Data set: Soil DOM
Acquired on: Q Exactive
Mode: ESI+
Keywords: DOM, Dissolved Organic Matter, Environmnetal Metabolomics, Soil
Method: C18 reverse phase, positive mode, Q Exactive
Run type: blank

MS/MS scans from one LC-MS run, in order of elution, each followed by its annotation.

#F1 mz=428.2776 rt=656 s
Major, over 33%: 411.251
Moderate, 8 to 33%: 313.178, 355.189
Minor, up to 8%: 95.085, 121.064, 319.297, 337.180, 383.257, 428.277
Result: Ion formula C26H38NO4+; adduct and structure open.
Peaks: 428.277 precursor; 411.251 C26H35O4+; 355.189 C22H27O4+; 313.178 C20H25O3+

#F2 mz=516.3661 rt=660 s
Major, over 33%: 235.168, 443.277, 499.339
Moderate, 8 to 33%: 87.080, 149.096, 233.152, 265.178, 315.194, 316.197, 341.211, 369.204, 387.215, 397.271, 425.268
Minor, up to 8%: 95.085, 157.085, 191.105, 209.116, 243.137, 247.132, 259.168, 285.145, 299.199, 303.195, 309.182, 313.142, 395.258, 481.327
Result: Ion formula C31H50NO5+; adduct and structure open.
Peaks: 499.339 C31H47O5+; 481.327 C31H45O4+; 443.277 C27H39O5+; 397.271 C26H37O3+; 387.215 C23H31O5+; 315.194 C20H27O3+; 303.195 C19H27O3+; 299.199 C20H27O2+; 265.178 C16H25O3+; 247.132 C15H19O3+; 243.137 C16H19O2+; 235.168 C15H23O2+; 233.152 C15H21O2+; 209.116 C12H17O3+; 157.085 C8H13O3+; 149.096 C10H13O+; 95.085 C7H11+; 87.080 C5H11O+

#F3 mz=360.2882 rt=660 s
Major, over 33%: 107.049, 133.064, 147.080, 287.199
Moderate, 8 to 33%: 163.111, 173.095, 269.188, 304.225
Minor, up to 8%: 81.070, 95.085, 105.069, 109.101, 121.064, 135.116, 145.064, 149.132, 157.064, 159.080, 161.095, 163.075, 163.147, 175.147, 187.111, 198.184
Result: Tentative composition C23H38NO2+.
Peaks: 304.225 C19H30NO2+; 287.199 C19H27O2+; 198.184 C12H24NO+; 187.111 C13H15O+; 173.095 C12H13O+; 163.111 C11H15O+; 161.095 C11H13O+; 147.080 C10H11O+; 133.064 C9H9O+; 109.101 C8H13+; 107.049 C7H7O+

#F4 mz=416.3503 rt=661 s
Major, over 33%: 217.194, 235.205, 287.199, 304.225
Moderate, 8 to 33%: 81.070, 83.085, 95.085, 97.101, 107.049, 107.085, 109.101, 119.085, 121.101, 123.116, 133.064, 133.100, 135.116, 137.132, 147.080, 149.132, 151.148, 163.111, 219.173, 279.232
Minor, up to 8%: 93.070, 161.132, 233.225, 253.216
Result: Tentative composition C27H46NO2+.
Peaks: 304.225 C19H30NO2+; 287.199 C19H27O2+; 279.232 C18H31O2+; 235.205 C16H27O+; 233.225 C17H29+; 219.173 C15H23O+; 217.194 C16H25+; 163.111 C11H15O+; 161.132 C12H17+; 151.148 C11H19+; 149.132 C11H17+; 147.080 C10H11O+; 137.132 C10H17+; 135.116 C10H15+; 133.100 C10H13+; 133.064 C9H9O+; 123.116 C9H15+; 121.101 C9H13+; 119.085 C9H11+; 109.101 C8H13+; 107.085 C8H11+; 107.049 C7H7O+; 97.101 C7H13+; 95.085 C7H11+; 93.070 C7H9+; 83.085 C6H11+; 81.070 C6H9+

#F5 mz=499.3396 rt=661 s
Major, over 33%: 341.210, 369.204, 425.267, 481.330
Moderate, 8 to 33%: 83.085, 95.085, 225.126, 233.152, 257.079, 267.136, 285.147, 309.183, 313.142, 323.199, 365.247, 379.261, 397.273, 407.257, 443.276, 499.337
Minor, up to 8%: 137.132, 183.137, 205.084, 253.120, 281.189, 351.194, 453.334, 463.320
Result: Tentative composition C31H47O5+. This ion alone may not settle the call. Co-elutes with F2, which gives this ion as a fragment: possibly formed in the source.
Peaks: 499.337 precursor; 481.330 C31H45O4+; 463.320 C31H43O3+; 453.334 C30H45O3+; 443.276 C27H39O5+; 425.267 C27H37O4+; 397.273 C26H37O3+; 379.261 C26H35O2+; 369.204 C23H29O4+; 365.247 C25H33O2+; 341.210 C22H29O3+; 323.199 C22H27O2+; 313.142 C19H21O4+; 309.183 C21H25O2+; 285.147 C18H21O3+; 281.189 C20H25O+; 267.136 C18H19O2+; 257.079 C15H13O4+; 233.152 C15H21O2+; 225.126 C16H17O+; 205.084 C12H13O3+; 183.137 C11H19O2+; 137.132 C10H17+; 95.085 C7H11+; 83.085 C6H11+

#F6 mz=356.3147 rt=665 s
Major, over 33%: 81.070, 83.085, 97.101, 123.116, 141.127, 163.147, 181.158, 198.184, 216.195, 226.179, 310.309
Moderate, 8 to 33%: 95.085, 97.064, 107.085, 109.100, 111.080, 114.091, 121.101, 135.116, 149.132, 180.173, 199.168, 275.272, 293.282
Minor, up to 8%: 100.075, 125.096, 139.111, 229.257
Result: C21H42NO3+; most likely C21H41NO3 as [M+H]+. No structure assigned.
Peaks: 310.309 C20H40NO+; 293.282 C20H37O+; 275.272 C20H35+; 226.179 C13H24NO2+; 216.195 C12H26NO2+; 199.168 C12H23O2+; 198.184 C12H24NO+; 181.158 C12H21O+; 180.173 C12H22N+; 163.147 C12H19+; 149.132 C11H17+; 141.127 C9H17O+; 139.111 C9H15O+; 135.116 C10H15+; 125.096 C8H13O+; 123.116 C9H15+; 121.101 C9H13+; 114.091 C6H12NO+; 111.080 C7H11O+; 109.100 C8H13+; 107.085 C8H11+; 100.075 C5H10NO+; 97.101 C7H13+; 97.064 C6H9O+; 95.085 C7H11+; 83.085 C6H11+; 81.070 C6H9+

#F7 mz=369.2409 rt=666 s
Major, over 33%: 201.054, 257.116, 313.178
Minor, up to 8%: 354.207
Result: Ion formula C24H33O3+; adduct and structure open.
Peaks: 313.178 C20H25O3+; 257.116 C16H17O3+; 201.054 C12H9O3+

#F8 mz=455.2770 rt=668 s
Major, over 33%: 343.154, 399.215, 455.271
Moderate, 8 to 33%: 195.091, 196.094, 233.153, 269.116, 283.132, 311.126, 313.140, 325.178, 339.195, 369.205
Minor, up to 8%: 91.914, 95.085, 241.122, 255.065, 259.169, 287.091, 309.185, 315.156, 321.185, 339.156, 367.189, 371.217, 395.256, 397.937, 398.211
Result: Tentative composition C28H39O5+.
Peaks: 399.215 C24H31O5+; 395.256 C26H35O3+; 369.205 C23H29O4+; 367.189 C23H27O4+; 343.154 C20H23O5+; 339.195 C22H27O3+; 339.156 C21H23O4+; 325.178 C21H25O3+; 321.185 C22H25O2+; 311.126 C19H19O4+; 309.185 C21H25O2+; 287.091 C16H15O5+; 283.132 C18H19O3+; 269.116 C17H17O3+; 255.065 C15H11O4+; 241.122 C16H17O2+; 233.153 C15H21O2+; 95.085 C7H11+

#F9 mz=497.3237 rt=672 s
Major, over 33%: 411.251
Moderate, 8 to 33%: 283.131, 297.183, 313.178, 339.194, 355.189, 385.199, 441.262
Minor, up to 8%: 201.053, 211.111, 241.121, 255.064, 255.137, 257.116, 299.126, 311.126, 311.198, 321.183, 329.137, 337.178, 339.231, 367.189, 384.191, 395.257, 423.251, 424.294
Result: Ion formula C31H45O5+; adduct and structure open.
Peaks: 441.262 C27H37O5+; 423.251 C27H35O4+; 411.251 C26H35O4+; 395.257 C26H35O3+; 385.199 C23H29O5+; 367.189 C23H27O4+; 355.189 C22H27O4+; 339.231 C23H31O2+; 339.194 C22H27O3+; 337.178 C22H25O3+; 329.137 C19H21O5+; 313.178 C20H25O3+; 311.198 C21H27O2+; 311.126 C19H19O4+; 297.183 C20H25O2+; 283.131 C18H19O3+; 255.137 C17H19O2+; 241.121 C16H17O2+

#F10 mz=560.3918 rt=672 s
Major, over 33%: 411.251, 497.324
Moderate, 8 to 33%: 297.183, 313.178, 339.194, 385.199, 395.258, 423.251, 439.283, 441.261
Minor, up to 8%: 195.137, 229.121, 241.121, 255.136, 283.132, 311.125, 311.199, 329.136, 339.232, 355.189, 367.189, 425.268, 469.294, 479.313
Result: No confident match or formula.

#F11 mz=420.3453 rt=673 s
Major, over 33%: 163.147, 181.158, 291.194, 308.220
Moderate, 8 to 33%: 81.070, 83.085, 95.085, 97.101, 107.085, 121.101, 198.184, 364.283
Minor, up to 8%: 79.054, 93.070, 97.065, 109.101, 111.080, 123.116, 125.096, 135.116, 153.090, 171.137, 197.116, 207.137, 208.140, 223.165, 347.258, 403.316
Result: C26H46NO3+; most likely C26H45NO3 as [M+H]+. No structure assigned.
Peaks: 364.283 C22H38NO3+; 308.220 C18H30NO3+; 291.194 C18H27O3+; 198.184 C12H24NO+; 181.158 C12H21O+; 163.147 C12H19+; 153.090 C9H13O2+; 135.116 C10H15+; 121.101 C9H13+; 111.080 C7H11O+; 109.101 C8H13+; 107.085 C8H11+; 97.101 C7H13+; 97.065 C6H9O+; 95.085 C7H11+; 93.070 C7H9+; 83.085 C6H11+; 81.070 C6H9+

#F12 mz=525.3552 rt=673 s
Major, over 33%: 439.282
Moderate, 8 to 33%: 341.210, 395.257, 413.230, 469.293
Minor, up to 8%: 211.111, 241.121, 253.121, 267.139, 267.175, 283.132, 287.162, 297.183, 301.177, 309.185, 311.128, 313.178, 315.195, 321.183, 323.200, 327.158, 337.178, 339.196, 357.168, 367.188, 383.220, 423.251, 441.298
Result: Tentative composition C33H49O5+.
Peaks: 469.293 C29H41O5+; 439.282 C28H39O4+; 413.230 C25H33O5+; 395.257 C26H35O3+; 383.220 C24H31O4+; 357.168 C21H25O5+; 341.210 C22H29O3+; 337.178 C22H25O3+; 297.183 C20H25O2+; 283.132 C18H19O3+; 253.121 C17H17O2+; 211.111 C15H15O+

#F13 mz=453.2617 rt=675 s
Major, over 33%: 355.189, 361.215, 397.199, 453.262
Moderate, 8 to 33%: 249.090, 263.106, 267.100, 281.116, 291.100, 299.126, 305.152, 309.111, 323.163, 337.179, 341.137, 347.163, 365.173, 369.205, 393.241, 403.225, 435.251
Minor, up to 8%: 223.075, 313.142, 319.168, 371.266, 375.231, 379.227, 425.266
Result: Ion formula C28H37O5+; adduct and structure open.
Peaks: 453.262 precursor; 435.251 C28H35O4+; 425.266 C27H37O4+; 403.225 C27H31O3+; 397.199 C24H29O5+; 393.241 C26H33O3+; 375.231 C26H31O2+; 369.205 C23H29O4+; 365.173 C23H25O4+; 361.215 C25H29O2+; 355.189 C22H27O4+; 341.137 C20H21O5+; 337.179 C22H25O3+; 323.163 C21H23O3+; 319.168 C22H23O2+; 313.142 C19H21O4+; 309.111 C19H17O4+; 305.152 C21H21O2+; 299.126 C18H19O4+; 281.116 C18H17O3+; 267.100 C17H15O3+; 263.106 C18H15O2+; 249.090 C17H13O2+; 223.075 C15H11O2+

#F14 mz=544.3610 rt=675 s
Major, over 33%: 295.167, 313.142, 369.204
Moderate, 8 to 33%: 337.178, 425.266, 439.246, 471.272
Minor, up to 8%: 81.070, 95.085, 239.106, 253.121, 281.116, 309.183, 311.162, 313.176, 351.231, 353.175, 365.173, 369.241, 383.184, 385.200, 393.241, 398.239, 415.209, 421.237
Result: C32H50NO6+; most likely C32H46O6 as [M+NH4]+. No structure assigned.
Peaks: 471.272 C28H39O6+; 425.266 C27H37O4+; 415.209 C24H31O6+; 369.204 C23H29O4+; 351.231 C24H31O2+; 313.142 C19H21O4+; 311.162 C20H23O3+; 309.183 C21H25O2+; 295.167 C20H23O2+; 281.116 C18H17O3+; 253.121 C17H17O2+; 239.106 C16H15O2+

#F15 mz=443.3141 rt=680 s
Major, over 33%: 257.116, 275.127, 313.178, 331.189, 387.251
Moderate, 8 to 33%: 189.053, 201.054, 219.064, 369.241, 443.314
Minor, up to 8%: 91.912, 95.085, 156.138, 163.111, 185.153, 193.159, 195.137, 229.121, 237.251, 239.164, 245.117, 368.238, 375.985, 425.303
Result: Ion formula C28H43O4+; adduct and structure open.
Peaks: 443.314 precursor; 425.303 C28H41O3+; 387.251 C24H35O4+; 369.241 C24H33O3+; 331.189 C20H27O4+; 313.178 C20H25O3+; 275.127 C16H19O4+; 257.116 C16H17O3+; 229.121 C15H17O2+; 219.064 C12H11O4+; 201.054 C12H9O3+; 195.137 C12H19O2+; 189.053 C11H9O3+

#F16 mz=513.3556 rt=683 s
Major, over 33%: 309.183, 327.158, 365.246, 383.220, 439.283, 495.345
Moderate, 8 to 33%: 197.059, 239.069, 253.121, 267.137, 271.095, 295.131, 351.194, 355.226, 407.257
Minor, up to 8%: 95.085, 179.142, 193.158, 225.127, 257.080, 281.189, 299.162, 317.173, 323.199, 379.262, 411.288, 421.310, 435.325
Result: Ion formula C32H49O5+; adduct and structure open.
Peaks: 495.345 C32H47O4+; 439.283 C28H39O4+; 421.310 C29H41O2+; 411.288 C27H39O3+; 383.220 C24H31O4+; 379.262 C26H35O2+; 365.246 C25H33O2+; 355.226 C23H31O3+; 327.158 C20H23O4+; 323.199 C22H27O2+; 309.183 C21H25O2+; 299.162 C19H23O3+; 271.095 C16H15O4+; 267.137 C18H19O2+; 257.080 C15H13O4+; 253.121 C17H17O2+; 239.069 C15H11O3+; 225.127 C16H17O+; 197.059 C13H9O2+; 95.085 C7H11+

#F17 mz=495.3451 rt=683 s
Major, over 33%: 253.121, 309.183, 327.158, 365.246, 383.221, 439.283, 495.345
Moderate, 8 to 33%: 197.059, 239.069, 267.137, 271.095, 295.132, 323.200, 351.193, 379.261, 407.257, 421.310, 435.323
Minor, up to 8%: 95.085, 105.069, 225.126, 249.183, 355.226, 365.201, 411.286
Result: Tentative composition C32H47O4+. Possibly an in-source product of F16.
Peaks: 495.345 precursor; 439.283 C28H39O4+; 435.323 C30H43O2+; 407.257 C27H35O3+; 383.221 C24H31O4+; 379.261 C26H35O2+; 365.246 C25H33O2+; 355.226 C23H31O3+; 351.193 C23H27O3+; 327.158 C20H23O4+; 323.200 C22H27O2+; 309.183 C21H25O2+; 295.132 C19H19O3+; 271.095 C16H15O4+; 267.137 C18H19O2+; 253.121 C17H17O2+; 239.069 C15H11O3+; 225.126 C16H17O+; 197.059 C13H9O2+

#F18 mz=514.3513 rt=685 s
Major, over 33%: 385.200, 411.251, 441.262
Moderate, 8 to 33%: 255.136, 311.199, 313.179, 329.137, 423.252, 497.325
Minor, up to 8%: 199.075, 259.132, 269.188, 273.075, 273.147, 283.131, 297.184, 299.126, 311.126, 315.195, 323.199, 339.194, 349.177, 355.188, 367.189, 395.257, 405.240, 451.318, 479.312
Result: Level 4: C31H48NO5+.
Peaks: 497.325 C31H45O5+; 479.312 C31H43O4+; 441.262 C27H37O5+; 411.251 C26H35O4+; 385.200 C23H29O5+; 355.188 C22H27O4+; 329.137 C19H21O5+; 315.195 C20H27O3+; 313.179 C20H25O3+; 311.199 C21H27O2+; 299.126 C18H19O4+; 273.075 C15H13O5+; 255.136 C17H19O2+

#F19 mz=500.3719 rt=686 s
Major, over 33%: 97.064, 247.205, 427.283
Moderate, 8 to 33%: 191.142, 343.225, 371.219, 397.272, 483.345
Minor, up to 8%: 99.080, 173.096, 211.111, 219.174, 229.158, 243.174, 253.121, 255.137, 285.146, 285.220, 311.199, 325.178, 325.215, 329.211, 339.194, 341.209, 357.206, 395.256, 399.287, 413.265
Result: Ion formula C31H50NO4+; adduct and structure open.
Peaks: 483.345 C31H47O4+; 427.283 C27H39O4+; 399.287 C26H39O3+; 397.272 C26H37O3+; 371.219 C23H31O4+; 343.225 C22H31O3+; 341.209 C22H29O3+; 311.199 C21H27O2+; 285.220 C20H29O+; 255.137 C17H19O2+; 247.205 C17H27O+; 191.142 C13H19O+; 97.064 C6H9O+

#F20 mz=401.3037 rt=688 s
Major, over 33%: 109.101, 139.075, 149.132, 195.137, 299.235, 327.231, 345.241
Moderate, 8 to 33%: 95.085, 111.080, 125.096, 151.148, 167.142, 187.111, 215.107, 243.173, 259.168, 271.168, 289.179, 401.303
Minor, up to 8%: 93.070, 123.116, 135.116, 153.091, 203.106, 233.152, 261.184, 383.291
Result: Ion formula C26H41O3+; adduct and structure open.
Peaks: 401.303 precursor; 345.241 C22H33O3+; 327.231 C22H31O2+; 299.235 C21H31O+; 289.179 C18H25O3+; 271.168 C18H23O2+; 261.184 C17H25O2+; 259.168 C17H23O2+; 243.173 C17H23O+; 233.152 C15H21O2+; 215.107 C14H15O2+; 195.137 C12H19O2+; 187.111 C13H15O+; 167.142 C11H19O+; 153.091 C9H13O2+; 151.148 C11H19+; 149.132 C11H17+; 139.075 C8H11O2+; 125.096 C8H13O+; 123.116 C9H15+; 111.080 C7H11O+; 109.101 C8H13+; 95.085 C7H11+; 93.070 C7H9+

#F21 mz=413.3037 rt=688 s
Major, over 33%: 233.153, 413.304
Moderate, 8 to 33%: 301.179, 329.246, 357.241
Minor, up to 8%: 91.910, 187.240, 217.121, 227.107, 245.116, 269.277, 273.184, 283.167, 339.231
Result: Tentative composition C27H41O3+.
Peaks: 413.304 precursor; 357.241 C23H33O3+; 339.231 C23H31O2+; 329.246 C22H33O2+; 301.179 C19H25O3+; 283.167 C19H23O2+; 273.184 C18H25O2+; 245.116 C15H17O3+; 233.153 C15H21O2+

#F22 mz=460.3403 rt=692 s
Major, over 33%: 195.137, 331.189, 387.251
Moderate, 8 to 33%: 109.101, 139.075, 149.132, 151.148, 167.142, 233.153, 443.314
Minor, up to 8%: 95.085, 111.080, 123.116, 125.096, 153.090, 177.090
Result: Ion formula C28H46NO4+; adduct and structure open.
Peaks: 443.314 C28H43O4+; 387.251 C24H35O4+; 331.189 C20H27O4+; 233.153 C15H21O2+; 195.137 C12H19O2+; 177.090 C11H13O2+; 167.142 C11H19O+; 151.148 C11H19+; 149.132 C11H17+; 139.075 C8H11O2+; 125.096 C8H13O+; 109.101 C8H13+; 95.085 C7H11+
